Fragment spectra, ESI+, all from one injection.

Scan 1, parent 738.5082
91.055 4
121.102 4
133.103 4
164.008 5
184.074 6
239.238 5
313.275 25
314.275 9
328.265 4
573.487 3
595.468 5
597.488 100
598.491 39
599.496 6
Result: Ion formula C41H73NO8P+; adduct and structure open. (p = 1.00). Observed at 640 s.
Peaks: 121.102 C9H13+; 184.074 C5H15NO4P+; 239.238 C16H31O+; 313.275 C19H37O3+; 597.488 C39H65O4+

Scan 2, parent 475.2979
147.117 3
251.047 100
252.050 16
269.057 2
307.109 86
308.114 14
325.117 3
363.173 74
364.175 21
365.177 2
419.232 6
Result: Ion C28H44O4P+, likely [M+H]+ of C28H43O4P; structure open. (p = 0.90). Observed at 496 s.
Peaks: 251.047 C12H12O4P+; 363.173 C20H28O4P+
Possible structures for C28H43O4P [M+H]+ (probability): bis(2,4-ditert-butylphenyl) hydrogen phosphate, CC(C)(C)c1ccc(OP(=O)(O)Oc2ccc(C(C)(C)C)cc2C(C)(C)C)c(C(C)(C)C)c1: 30%; bis(2,6-ditert-butylphenyl) hydrogen phosphate, CC(C)(C)c1cccc(C(C)(C)C)c1OP(=O)(O)Oc1c(C(C)(C)C)cccc1C(C)(C)C: 7%; CC(C)(C)CC(C)(C)c1ccc(OP(=O)(O)Oc2ccc(C(C)(C)CC(C)(C)C)cc2)cc1: 4%; bis(3,5-ditert-butylphenyl) hydrogen phosphate, CC(C)(C)c1cc(OP(=O)(O)Oc2cc(C(C)(C)C)cc(C(C)(C)C)c2)cc(C(C)(C)C)c1: 3%; none of these: 56%

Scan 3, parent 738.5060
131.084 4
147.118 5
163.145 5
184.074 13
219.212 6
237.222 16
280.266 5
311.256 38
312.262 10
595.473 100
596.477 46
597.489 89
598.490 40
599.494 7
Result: Ion formula C41H73NO8P+; adduct and structure open. (p = 0.92). Observed at 622 s.
Peaks: 147.118 C11H15+; 184.074 C5H15NO4P+; 219.212 C16H27+; 237.222 C16H29O+; 597.489 C39H65O4+

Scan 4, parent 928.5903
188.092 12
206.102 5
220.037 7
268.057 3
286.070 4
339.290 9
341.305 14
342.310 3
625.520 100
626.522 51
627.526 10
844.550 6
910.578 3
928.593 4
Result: Ion C49H87NO13P+, likely [M+H]+ of C49H86NO13P; structure open. Class: Glycerophospholipids. (p = 0.93). Observed at 645 s.
Peaks: 188.092 C8H14NO4+; 206.102 C8H16NO5+; 220.037 C7H11NO5P+; 339.290 C21H39O3+; 341.305 C21H41O3+; 844.550 C48H79NO9P+ (CH8O4 lost); 928.593 precursor

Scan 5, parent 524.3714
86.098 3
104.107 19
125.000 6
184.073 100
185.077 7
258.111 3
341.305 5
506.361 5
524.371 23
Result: lysophosphatidylcholine; LPC 18:0; C26H54NO7P; [M+H]+. Observed at 460 s.
Peaks: 104.107 C5H14NO+; 125.000 C2H6O4P+; 184.073 C5H15NO4P+; 341.305 C21H41O3+; 506.361 C26H53NO6P+ (H2O lost); 524.371 precursor

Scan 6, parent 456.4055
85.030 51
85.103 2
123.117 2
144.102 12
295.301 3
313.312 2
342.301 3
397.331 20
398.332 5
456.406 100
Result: Fragments are those of a acylcarnitine. Mass fits CAR 20:0, C27H53NO4, as [M+H]+. Observed at 523 s.
Peaks: 144.102 C7H14NO2+; 313.312 C20H41O2+; 342.301 C20H40NO3+; 397.331 C24H45O4+ (C3H9N lost); 456.406 precursor

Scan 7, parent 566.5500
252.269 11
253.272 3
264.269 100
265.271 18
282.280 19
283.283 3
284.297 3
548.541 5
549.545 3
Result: Fragments are those of a ceramide. Mass fits Cer 18:1;O2/18:0, C36H71NO3, as [M+H]+. Observed at 723 s.
Peaks: 252.269 C17H34N+; 264.269 C18H34N+; 282.280 C18H36NO+; 548.541 C36H70NO2+ (H2O lost)

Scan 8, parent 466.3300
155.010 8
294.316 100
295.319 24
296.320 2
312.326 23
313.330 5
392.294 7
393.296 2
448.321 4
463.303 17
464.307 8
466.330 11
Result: Ion C23H49NO6P+, likely [M+H]+ of C23H48NO6P; structure open. Class: Glycerophospholipids. (p = 0.98). Observed at 468 s.
Peaks: 155.010 C3H8O5P+; 294.316 C20H40N+; 312.326 C20H42NO+; 392.294 C20H43NO4P+ (C3H6O2 lost); 448.321 C23H47NO5P+ (H2O lost); 466.330 precursor
Possible structures for C23H48NO6P [M+H]+ (probability): CCCCCCCCC=CCCCCCCCCNCCOP(=O)(O)OCC(O)CO (in silico): 9%; none of these: 91%

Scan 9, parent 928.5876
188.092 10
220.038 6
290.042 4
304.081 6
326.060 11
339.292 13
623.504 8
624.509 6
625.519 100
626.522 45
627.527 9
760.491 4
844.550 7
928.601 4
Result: Ion C49H87NO13P+, likely [M+H]+ of C49H86NO13P; structure open. (p = 0.94). Observed at 636 s.
Peaks: 188.092 C8H14NO4+; 220.038 C7H11NO5P+; 304.081 C8H19NO9P+; 339.292 C24H37N+•; 844.550 C48H79NO9P+ (CH8O4 lost); 928.601 precursor

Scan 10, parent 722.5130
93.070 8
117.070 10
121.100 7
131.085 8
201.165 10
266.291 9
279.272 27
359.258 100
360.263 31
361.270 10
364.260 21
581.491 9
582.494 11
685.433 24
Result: Ion formula C41H73NO7P+; adduct and structure open. (p = 1.00). Observed at 784 s.
Peaks: 93.070 C7H9+; 117.070 C9H9+; 131.085 C10H11+; 201.165 C15H21+; 359.258 C23H35O3+

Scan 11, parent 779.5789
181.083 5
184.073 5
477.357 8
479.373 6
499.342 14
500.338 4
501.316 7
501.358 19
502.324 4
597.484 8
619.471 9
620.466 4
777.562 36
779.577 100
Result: Not annotated. Observed at 700 s.

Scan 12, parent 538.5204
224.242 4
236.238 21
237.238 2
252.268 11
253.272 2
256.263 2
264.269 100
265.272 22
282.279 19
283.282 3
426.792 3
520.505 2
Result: Cer 18:1;O2/16:0, C34H67NO3, [M+H]+; ceramide by its class-specific fragments. Observed at 681 s.
Peaks: 236.238 C16H30N+; 264.269 C18H34N+; 282.279 C18H36NO+

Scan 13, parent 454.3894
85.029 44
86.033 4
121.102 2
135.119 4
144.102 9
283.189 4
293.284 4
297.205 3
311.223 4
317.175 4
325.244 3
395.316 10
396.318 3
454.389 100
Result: [M+H]+ of CAR 20:1, C27H51NO4 (rule-based lipid annotation). Observed at 491 s.
Peaks: 85.029 C4H5O2+; 121.102 C9H13+; 144.102 C7H14NO2+; 293.284 C20H37O+; 311.223 C18H31O4+; 395.316 C24H43O4+ (C3H9N lost); 454.389 precursor

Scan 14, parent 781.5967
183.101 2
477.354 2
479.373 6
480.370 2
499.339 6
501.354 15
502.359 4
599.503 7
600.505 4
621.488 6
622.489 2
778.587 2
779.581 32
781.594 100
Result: Unassigned. Observed at 728 s.

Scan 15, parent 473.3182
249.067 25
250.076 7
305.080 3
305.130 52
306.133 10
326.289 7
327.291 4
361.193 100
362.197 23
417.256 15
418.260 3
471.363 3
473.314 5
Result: Ion C29H46O3P+, likely [M+H]+ of C29H45O3P; structure open. (p = 0.94). Observed at 588 s.
Peaks: 305.130 C17H22O3P+; 361.193 C21H30O3P+; 417.256 C25H38O3P+ (C4H8 lost); 473.314 precursor
Possible structures for C29H45O3P [M+H]+ (probability): CC(C)(C)c1ccc(OP(C)(=O)Oc2ccc(C(C)(C)C)cc2C(C)(C)C)c(C(C)(C)C)c1: 25%; bis(2,4-ditert-butylphenyl) methyl phosphite, COP(Oc1ccc(C(C)(C)C)cc1C(C)(C)C)Oc1ccc(C(C)(C)C)cc1C(C)(C)C: 14%; Cc1cc(C(C)(C)C)c(OP(O)Oc2ccc(C(C)(C)C)cc2C(C)(C)C)c(C(C)(C)C)c1: 11%; none of these: 50%

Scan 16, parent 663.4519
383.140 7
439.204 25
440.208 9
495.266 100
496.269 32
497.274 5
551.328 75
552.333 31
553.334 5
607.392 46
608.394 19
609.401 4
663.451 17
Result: C42H63O4P, seen as [M+H]+. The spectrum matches Tris(2,4-di-tert-butylphenyl)phosphate, CC(C)(C)c1ccc(OP(=O)(Oc2ccc(C(C)(C)C)cc2C(C)(C)C)Oc2ccc(C(C)(C)C)cc2C(C)(C)C)c(C(C)(C)C)c1 (MSI level 2). Observed at 706 s.
Peaks: 439.204 C26H32O4P+; 495.266 C30H40O4P+; 551.328 C34H48O4P+; 607.392 C38H56O4P+ (C4H8 lost); 663.451 precursor

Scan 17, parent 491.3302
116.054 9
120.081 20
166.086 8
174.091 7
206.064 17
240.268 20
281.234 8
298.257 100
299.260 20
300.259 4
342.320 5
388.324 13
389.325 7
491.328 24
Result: Ion C28H47N2O3S+, likely [M+H]+ of C28H46N2O3S; structure open. (p = 0.99). Observed at 566 s.
Peaks: 120.081 C8H10N+; 166.086 C9H12NO2+; 174.091 C11H12NO+; 206.064 C11H12NOS+; 240.268 C16H34N+; 298.257 C18H36NS+; 389.325 C26H45S+; 491.328 precursor
Possible structures for C28H46N2O3S [M+H]+ (probability): CCCCCCCCCCCCCCCC1NC(C(=O)NC(Cc2ccccc2)C(=O)O)CS1 (in silico): 19%; none of these: 81%

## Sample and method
Source given for the study: food metagenome
Acquired on: maXis
Sample metadata: extract: ethanol-water (19:1); method: C18 reverse phase UHPLC, ESI positive, Bruker maXis impact HD; material: Elk; setting: solid material, frozen
Dataset: GFOP - Food - Beverage - Data set 1
